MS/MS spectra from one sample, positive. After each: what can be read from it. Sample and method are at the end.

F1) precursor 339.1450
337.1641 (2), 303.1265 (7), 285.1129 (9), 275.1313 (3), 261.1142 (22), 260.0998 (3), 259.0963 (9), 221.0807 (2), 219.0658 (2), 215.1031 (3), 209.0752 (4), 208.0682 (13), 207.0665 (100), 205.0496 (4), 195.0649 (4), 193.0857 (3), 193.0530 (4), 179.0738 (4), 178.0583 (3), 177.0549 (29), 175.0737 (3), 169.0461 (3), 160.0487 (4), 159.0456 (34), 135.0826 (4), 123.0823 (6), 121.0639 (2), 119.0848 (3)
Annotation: C17H23O7+; most likely C17H22O7 as [M+H]+. No structure assigned. Class: Isocoumarans. Estimated probability 0.99. Eluted at 3.6 min.
Possible structures for C17H22O7 [M+H]+ (probability): COc1c(C)c2c(c(O)c1CCC(C)C(O)CC(=O)O)C(=O)OC2 (in silico) (0.06); COc1c(C)c2c(c(O)c1CC(O)C(C)CCC(=O)O)C(=O)OC2 (in silico) (0.06); other (0.88)
Peaks: 159.0456: C10H7O2+; 177.0549: C10H9O3+; 205.0496: C11H9O4+; 207.0665: C11H11O4+; 259.0963: C15H15O4+; 261.1142: C15H17O4+; 285.1129: C17H17O4+; 303.1265: C17H19O5+

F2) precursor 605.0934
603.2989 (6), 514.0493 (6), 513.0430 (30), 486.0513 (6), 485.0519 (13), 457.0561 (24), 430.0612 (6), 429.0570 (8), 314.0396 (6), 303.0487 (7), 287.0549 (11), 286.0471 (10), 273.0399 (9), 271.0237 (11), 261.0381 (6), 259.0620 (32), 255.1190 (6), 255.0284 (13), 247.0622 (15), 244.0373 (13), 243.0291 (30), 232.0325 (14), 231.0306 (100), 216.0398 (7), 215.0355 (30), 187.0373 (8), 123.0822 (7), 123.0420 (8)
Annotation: C30H21O14+; most likely C30H20O14 as [M+H]+. No structure assigned. Class: Naphthopyrans. Estimated probability 0.96. Eluted at 3.9 min.
Peaks: 215.0355: C12H7O4+; 231.0306: C12H7O5+; 243.0291: C13H7O5+; 244.0373: C13H8O5+•; 247.0622: C13H11O5+; 255.1190: C20H15+; 259.0620: C14H11O5+; 273.0399: C14H9O6+; 287.0549: C15H11O6+; 457.0561: C25H13O9+

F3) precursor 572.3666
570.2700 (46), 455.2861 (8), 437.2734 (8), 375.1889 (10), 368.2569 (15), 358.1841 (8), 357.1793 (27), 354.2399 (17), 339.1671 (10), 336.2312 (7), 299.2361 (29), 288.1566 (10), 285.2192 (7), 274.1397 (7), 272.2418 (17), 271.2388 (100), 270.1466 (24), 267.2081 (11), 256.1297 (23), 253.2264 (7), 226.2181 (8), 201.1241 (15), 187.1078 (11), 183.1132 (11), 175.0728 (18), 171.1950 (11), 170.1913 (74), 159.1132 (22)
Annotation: C27H50N5O8+; most likely C27H49N5O8 as [M+H]+. No structure assigned. Estimated probability 0.96. Eluted at 4.2 min.
Peaks: 159.1132: C7H15N2O2+; 170.1913: C11H24N+; 175.0728: C6H11N2O4+; 183.1132: C9H15N2O2+; 201.1241: C9H17N2O3+; 226.2181: C14H28NO+; 256.1297: C11H18N3O4+; 267.2081: C15H27N2O2+; 270.1466: C12H20N3O4+; 271.2388: C15H31N2O2+; 274.1397: C11H20N3O5+; 285.2192: C15H29N2O3+; 288.1566: C12H22N3O5+; 299.2361: C16H31N2O3+; 336.2312: C18H30N3O3+; 339.1671: C15H23N4O5+; 354.2399: C18H32N3O4+; 357.1793: C15H25N4O6+; 368.2569: C19H34N3O4+; 375.1889: C15H27N4O7+; 455.2861: C22H39N4O6+

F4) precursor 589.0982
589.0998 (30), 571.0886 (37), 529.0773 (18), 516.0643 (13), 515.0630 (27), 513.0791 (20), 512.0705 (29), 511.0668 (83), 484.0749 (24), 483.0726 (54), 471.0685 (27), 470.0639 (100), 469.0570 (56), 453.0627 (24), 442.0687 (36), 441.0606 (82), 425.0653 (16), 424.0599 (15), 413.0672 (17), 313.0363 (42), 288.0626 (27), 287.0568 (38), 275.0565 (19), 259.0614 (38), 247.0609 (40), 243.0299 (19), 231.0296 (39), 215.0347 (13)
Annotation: Composition C30H21O13+; not identified further. Estimated probability 0.99. Eluted at 4.6 min.
Peaks: 215.0347: C12H7O4+; 231.0296: C12H7O5+; 243.0299: C13H7O5+; 247.0609: C13H11O5+; 259.0614: C14H11O5+; 275.0565: C14H11O6+; 287.0568: C15H11O6+; 288.0626: C15H12O6+•; 313.0363: C16H9O7+; 413.0672: C24H13O7+; 425.0653: C25H13O7+; 441.0606: C25H13O8+; 442.0687: C25H14O8+•; 470.0639: C26H14O9+•; 483.0726: C27H15O9+; 511.0668: C28H15O10+; 515.0630: C27H15O11+; 529.0773: C28H17O11+; 571.0886: C30H19O12+; 589.0998: C30H21O13+ precursor

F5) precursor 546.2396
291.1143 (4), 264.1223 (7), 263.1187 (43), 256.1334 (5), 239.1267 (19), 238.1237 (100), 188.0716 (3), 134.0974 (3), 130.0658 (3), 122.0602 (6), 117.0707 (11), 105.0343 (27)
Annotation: Composition C34H32N3O4+; not identified further. Estimated probability 0.98. Eluted at 4.8 min.
Peaks: 105.0343: C7H5O+; 117.0707: C9H9+; 122.0602: C7H8NO+; 238.1237: C16H16NO+; 256.1334: C16H18NO2+; 263.1187: C17H15N2O+

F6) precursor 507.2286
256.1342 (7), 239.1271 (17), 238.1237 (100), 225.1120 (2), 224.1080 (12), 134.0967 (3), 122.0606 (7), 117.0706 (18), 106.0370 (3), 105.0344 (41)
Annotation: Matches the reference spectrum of Asperphenamate. Formula C32H30N2O4, ion [M+H]+, structure O=C(NC(COC(=O)C(Cc1ccccc1)NC(=O)c1ccccc1)Cc1ccccc1)c1ccccc1. Compound class: Organic acids and derivatives / Carboxylic acids and derivatives. Eluted at 5.0 min.
Peaks: 105.0344: C7H5O+ benzoyl; 117.0706: C9H9+; 122.0606: C7H8NO+ (piece *NC(=O)c1ccccc1); 134.0967: C9H12N+; 224.1080: C15H14NO+ (piece *C(Cc1ccccc1)NC(=O)c1ccccc1); 238.1237: C16H16NO+ (piece *CC(Cc1ccccc1)NC(=O)c1ccccc1); 256.1342: C16H18NO2+

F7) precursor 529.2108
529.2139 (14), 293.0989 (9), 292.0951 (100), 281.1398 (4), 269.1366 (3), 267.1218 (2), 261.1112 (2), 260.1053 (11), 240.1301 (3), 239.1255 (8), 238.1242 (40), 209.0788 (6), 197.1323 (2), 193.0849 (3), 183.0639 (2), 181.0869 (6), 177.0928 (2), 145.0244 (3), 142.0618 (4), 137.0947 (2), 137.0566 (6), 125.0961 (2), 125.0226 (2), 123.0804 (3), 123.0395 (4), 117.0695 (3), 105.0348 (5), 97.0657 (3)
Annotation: Asperphenamate, O=C(NC(COC(=O)C(Cc1ccccc1)NC(=O)c1ccccc1)Cc1ccccc1)c1ccccc1; C32H30N2O4, [M+Na]+. No standard was run. Class: Carboxylic acids and derivatives. Estimated probability 0.94. Eluted at 5.0 min.
Possible structures for C32H30N2O4 [M+Na]+ (probability): Asperphenamate, O=C(NC(COC(=O)C(Cc1ccccc1)NC(=O)c1ccccc1)Cc1ccccc1)c1ccccc1 (0.94); other (0.06)
Peaks: 105.0348: C7H5O+ benzoyl; 137.0566: C3H9N2O4+; 181.0869: C10H13O3+; 238.1242: C16H16NO+ (piece *CC(Cc1ccccc1)NC(=O)c1ccccc1); 260.1053: C16H15NNaO+; 292.0951: C16H15NNaO3+; 529.2139: C32H30N2NaO4+ precursor

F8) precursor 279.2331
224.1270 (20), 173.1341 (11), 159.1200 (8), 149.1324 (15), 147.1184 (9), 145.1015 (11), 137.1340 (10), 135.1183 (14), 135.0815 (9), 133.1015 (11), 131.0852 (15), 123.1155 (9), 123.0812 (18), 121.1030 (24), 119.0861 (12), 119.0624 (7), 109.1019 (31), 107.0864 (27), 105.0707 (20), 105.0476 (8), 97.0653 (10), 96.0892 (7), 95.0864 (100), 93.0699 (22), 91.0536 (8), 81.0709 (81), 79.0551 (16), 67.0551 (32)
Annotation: Composition C18H31O2+; not identified further. Class: Fatty Acyls. Estimated probability 1.00. Eluted at 5.1 min.
Peaks: 67.0551: C5H7+; 79.0551: C6H7+; 81.0709: C6H9+; 93.0699: C7H9+; 95.0864: C7H11+; 97.0653: C6H9O+; 105.0707: C8H9+; 107.0864: C8H11+; 109.1019: C8H13+; 119.0861: C9H11+; 121.1030: C9H13+; 123.0812: C8H11O+; 133.1015: C10H13+; 135.0815: C9H11O+; 135.1183: C10H15+; 137.1340: C10H17+; 145.1015: C11H13+; 147.1184: C11H15+; 149.1324: C11H17+

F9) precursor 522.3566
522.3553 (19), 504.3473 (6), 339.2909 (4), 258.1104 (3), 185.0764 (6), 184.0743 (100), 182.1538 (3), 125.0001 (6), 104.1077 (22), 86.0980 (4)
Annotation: Lipid: LPC 18:1 (C26H52NO7P, [M+H]+). Eluted at 5.1 min.
Peaks: 104.1077: C5H14NO+; 125.0001: C2H6O4P+; 184.0743: C5H15NO4P+; 504.3473: C26H51NO6P+; 522.3553: C26H53NO7P+ precursor

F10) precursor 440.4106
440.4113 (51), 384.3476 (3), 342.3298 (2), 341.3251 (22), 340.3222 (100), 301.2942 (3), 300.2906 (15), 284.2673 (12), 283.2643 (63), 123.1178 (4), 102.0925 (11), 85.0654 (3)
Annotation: C27H54NO3+; most likely C27H53NO3 as [M+H]+. No structure assigned. Class: Fatty Acyls. Estimated probability 0.97. Eluted at 5.2 min.
Possible structures for C27H53NO3 [M+H]+ (probability): CCCCCCCCCCCCCCCC(=O)OCCN1C(C)(C)CC(O)CC1(C)C (in silico) (0.21); other (0.79)
Peaks: 102.0925: C5H12NO+; 123.1178: C9H15+; 283.2643: C18H35O2+; 300.2906: C18H38NO2+; 340.3222: C21H42NO2+; 440.4113: C27H54NO3+ precursor

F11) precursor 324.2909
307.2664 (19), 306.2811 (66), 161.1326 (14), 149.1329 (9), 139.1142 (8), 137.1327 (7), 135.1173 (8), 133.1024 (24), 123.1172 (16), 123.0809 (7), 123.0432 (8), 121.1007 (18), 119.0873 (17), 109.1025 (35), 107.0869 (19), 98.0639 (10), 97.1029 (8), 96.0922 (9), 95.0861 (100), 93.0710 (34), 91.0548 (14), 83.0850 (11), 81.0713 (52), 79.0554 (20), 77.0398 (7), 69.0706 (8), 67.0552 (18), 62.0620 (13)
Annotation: Composition C20H38NO2+; not identified further. Estimated probability 1.00. Eluted at 5.6 min.
Peaks: 67.0552: C5H7+; 69.0706: C5H9+; 77.0398: C6H5+; 79.0554: C6H7+; 81.0713: C6H9+; 83.0850: C6H11+; 91.0548: C7H7+; 93.0710: C7H9+; 95.0861: C7H11+; 97.1029: C7H13+; 107.0869: C8H11+; 109.1025: C8H13+; 119.0873: C9H11+; 123.0809: C8H11O+; 123.1172: C9H15+; 133.1024: C10H13+; 135.1173: C10H15+; 137.1327: C10H17+; 149.1329: C11H17+; 161.1326: C12H17+; 306.2811: C20H36NO+; 307.2664: C20H35O2+

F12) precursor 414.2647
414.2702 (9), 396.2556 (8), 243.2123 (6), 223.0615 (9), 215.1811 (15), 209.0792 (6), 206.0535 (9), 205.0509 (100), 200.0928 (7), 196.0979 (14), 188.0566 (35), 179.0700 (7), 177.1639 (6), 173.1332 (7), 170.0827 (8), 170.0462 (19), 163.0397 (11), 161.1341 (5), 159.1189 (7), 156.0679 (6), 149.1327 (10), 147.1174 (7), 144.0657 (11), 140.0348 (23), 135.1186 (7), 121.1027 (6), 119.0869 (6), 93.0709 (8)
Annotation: C25H36NO4+; most likely C25H35NO4 as [M+H]+. No structure assigned. Estimated probability 0.93. Eluted at 5.6 min.
Possible structures for C25H35NO4 [M+H]+ (probability): Phomasetin, CC=CC=CC1C(C)=CC2CC(C)CCC2C1(C)C(O)=C1C(=O)C(CO)N(C)C1=O (0.30); Coniosetin, CC=CC=CC1C(C)=CC2CC(C)CCC2C1(C)C(O)=C1C(=O)C(C(C)O)N=C1O (0.16); other (0.54)
Peaks: 93.0709: C7H9+; 119.0869: C9H11+; 121.1027: C9H13+; 135.1186: C10H15+; 140.0348: C6H6NO3+; 144.0657: C6H10NO3+; 147.1174: C11H15+; 149.1327: C11H17+; 159.1189: C12H15+; 161.1341: C12H17+; 163.0397: C9H7O3+; 170.0462: C7H8NO4+; 170.0827: C8H12NO3+; 173.1332: C13H17+; 177.1639: C13H21+; 196.0979: C10H14NO3+; 200.0928: C9H14NO4+; 205.0509: C11H9O4+; 215.1811: C16H23+; 243.2123: C18H27+; 396.2556: C25H34NO3+; 414.2702: C25H36NO4+ precursor

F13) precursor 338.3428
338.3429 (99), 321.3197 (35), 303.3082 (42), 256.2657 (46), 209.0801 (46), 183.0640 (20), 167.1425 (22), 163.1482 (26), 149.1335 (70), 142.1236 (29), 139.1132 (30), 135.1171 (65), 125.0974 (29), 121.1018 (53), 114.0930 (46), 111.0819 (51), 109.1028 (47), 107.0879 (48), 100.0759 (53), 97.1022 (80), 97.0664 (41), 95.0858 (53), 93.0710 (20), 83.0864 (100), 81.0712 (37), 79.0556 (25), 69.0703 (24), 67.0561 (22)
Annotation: Composition C22H44NO+; not identified further. Class: Fatty Acyls. Estimated probability 1.00. Eluted at 6.9 min.
Peaks: 69.0703: C5H9+; 79.0556: C6H7+; 81.0712: C6H9+; 83.0864: C6H11+; 93.0710: C7H9+; 95.0858: C7H11+; 97.0664: C6H9O+; 97.1022: C7H13+; 100.0759: C5H10NO+; 109.1028: C8H13+; 111.0819: C7H11O+; 114.0930: C6H12NO+; 121.1018: C9H13+; 125.0974: C8H13O+; 135.1171: C10H15+; 139.1132: C9H15O+; 142.1236: C8H16NO+; 149.1335: C11H17+; 163.1482: C12H19+; 256.2657: C16H34NO+; 303.3082: C22H39+; 338.3429: C22H44NO+ precursor

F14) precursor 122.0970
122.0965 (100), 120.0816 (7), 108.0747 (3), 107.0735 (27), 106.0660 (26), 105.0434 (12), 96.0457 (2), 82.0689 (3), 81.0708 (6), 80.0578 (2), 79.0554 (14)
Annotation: C8H12N+; most likely C8H11N as [M+H]+. No structure assigned. Class: Pyridines and derivatives. Estimated probability 0.99. Eluted at 7.3 min.
Possible structures for C8H11N [M+H]+ (probability): 2,4,6-Trimethylpyridine, Cc1cc(C)nc(C)c1 (0.38); 2,3,6-trimethylpyridine, Cc1ccc(C)c(C)n1 (0.04); other (0.58)
Peaks: 79.0554: C6H7+; 81.0708: C6H9+; 106.0660: C7H8N+; 107.0735: C7H9N+•; 122.0965: C8H12N+ precursor

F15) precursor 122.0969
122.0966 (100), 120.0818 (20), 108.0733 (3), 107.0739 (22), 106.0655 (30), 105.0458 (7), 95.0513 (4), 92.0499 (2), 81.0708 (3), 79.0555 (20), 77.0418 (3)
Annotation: C8H12N+; most likely C8H11N as [M+H]+. No structure assigned. Estimated probability 0.89. Eluted at 7.4 min.
Possible structures for C8H11N [M+H]+ (probability): 2,4,6-Trimethylpyridine, Cc1cc(C)nc(C)c1 (0.21); 3,5-Xylidine, Cc1cc(C)cc(N)c1 (0.04); 2,3-Xylidine, Cc1cccc(N)c1C (0.03); 2,4-Dimethylaniline, Cc1ccc(N)c(C)c1 (0.03); other (0.69)
Peaks: 79.0555: C6H7+; 81.0708: C6H9+; 92.0499: C6H6N+; 106.0655: C7H8N+; 107.0739: C7H9N+•; 122.0966: C8H12N+ precursor

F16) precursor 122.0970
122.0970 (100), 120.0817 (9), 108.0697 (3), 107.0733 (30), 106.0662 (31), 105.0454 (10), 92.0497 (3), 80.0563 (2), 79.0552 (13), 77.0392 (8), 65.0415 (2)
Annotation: C8H12N+; most likely C8H11N as [M+H]+. No structure assigned. Estimated probability 0.99. Eluted at 7.4 min.
Possible structures for C8H11N [M+H]+ (probability): 2,4,6-Trimethylpyridine, Cc1cc(C)nc(C)c1 (0.38); 2,3,6-trimethylpyridine, Cc1ccc(C)c(C)n1 (0.04); other (0.58)
Peaks: 77.0392: C6H5+; 79.0552: C6H7+; 92.0497: C6H6N+; 106.0662: C7H8N+; 107.0733: C7H9N+•; 122.0970: C8H12N+ precursor

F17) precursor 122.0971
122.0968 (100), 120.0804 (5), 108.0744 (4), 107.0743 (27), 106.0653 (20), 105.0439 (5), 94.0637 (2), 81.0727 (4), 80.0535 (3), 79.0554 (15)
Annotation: C8H12N+; most likely C8H11N as [M+H]+. No structure assigned. Class: Pyridines and derivatives. Estimated probability 0.99. Eluted at 8.0 min.
Possible structures for C8H11N [M+H]+ (probability): 2,4,6-Trimethylpyridine, Cc1cc(C)nc(C)c1 (0.38); 2,3,6-trimethylpyridine, Cc1ccc(C)c(C)n1 (0.04); other (0.58)
Peaks: 79.0554: C6H7+; 106.0653: C7H8N+; 107.0743: C7H9N+•; 122.0968: C8H12N+ precursor

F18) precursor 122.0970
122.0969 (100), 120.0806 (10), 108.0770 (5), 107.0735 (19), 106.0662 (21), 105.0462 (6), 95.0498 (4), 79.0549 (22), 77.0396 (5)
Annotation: Composition C8H12N+; not identified further. Class: Pyridines and derivatives. Estimated probability 1.00. Eluted at 8.1 min.
Peaks: 77.0396: C6H5+; 79.0549: C6H7+; 106.0662: C7H8N+; 107.0735: C7H9N+•; 122.0969: C8H12N+ precursor

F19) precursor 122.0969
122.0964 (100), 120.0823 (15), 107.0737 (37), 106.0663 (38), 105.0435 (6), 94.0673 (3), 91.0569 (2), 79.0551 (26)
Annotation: C8H12N+; most likely C8H11N as [M+H]+. No structure assigned. Class: Pyridines and derivatives. Estimated probability 0.98. Eluted at 8.6 min.
Possible structures for C8H11N [M+H]+ (probability): 2,4,6-Trimethylpyridine, Cc1cc(C)nc(C)c1 (0.38); 2,3,6-trimethylpyridine, Cc1ccc(C)c(C)n1 (0.04); other (0.58)
Peaks: 79.0551: C6H7+; 106.0663: C7H8N+; 107.0737: C7H9N+•; 122.0964: C8H12N+ precursor

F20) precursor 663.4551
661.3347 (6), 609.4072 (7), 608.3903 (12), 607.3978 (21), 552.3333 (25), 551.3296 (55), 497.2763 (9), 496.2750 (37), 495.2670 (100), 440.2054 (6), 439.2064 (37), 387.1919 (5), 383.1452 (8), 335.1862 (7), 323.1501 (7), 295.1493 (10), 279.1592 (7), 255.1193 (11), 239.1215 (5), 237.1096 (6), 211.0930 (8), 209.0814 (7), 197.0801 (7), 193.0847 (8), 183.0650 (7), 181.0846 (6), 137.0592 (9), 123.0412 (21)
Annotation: [M+H]+ of C42H63O4P. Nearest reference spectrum Tris(2,4-di-tert-butylphenyl)phosphate, CC(C)(C)c1ccc(OP(=O)(Oc2ccc(C(C)(C)C)cc2C(C)(C)C)Oc2ccc(C(C)(C)C)cc2C(C)(C)C)c(C(C)(C)C)c1; the fit is partial, so an isomer is as likely. (Organic acids and derivatives / Organic phosphoric acids and derivatives). Eluted at 8.7 min.
Peaks: 383.1452: C22H24O4P+; 439.2064: C26H32O4P+; 495.2670: C30H40O4P+; 496.2750: C30H41O4P+•; 551.3296: C34H48O4P+; 607.3978: C38H56O4P+

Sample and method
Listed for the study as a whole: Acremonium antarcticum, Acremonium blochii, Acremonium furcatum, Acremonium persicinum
Acquired on: impact HD
Study design: Fungal isolates from a culture collection were grown on a Cheerios-based medium and profiled by LC-MS/MS for molecular networking. The runs include many fungal isolates, medium-only Cheerios controls, blanks and pooled QC.
Preparation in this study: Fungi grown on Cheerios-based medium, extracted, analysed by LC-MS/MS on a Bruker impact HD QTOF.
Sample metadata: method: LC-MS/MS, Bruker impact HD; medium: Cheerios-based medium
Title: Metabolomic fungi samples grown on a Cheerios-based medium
Keywords: Metabolomic, fungi, Microbes, Cheerios
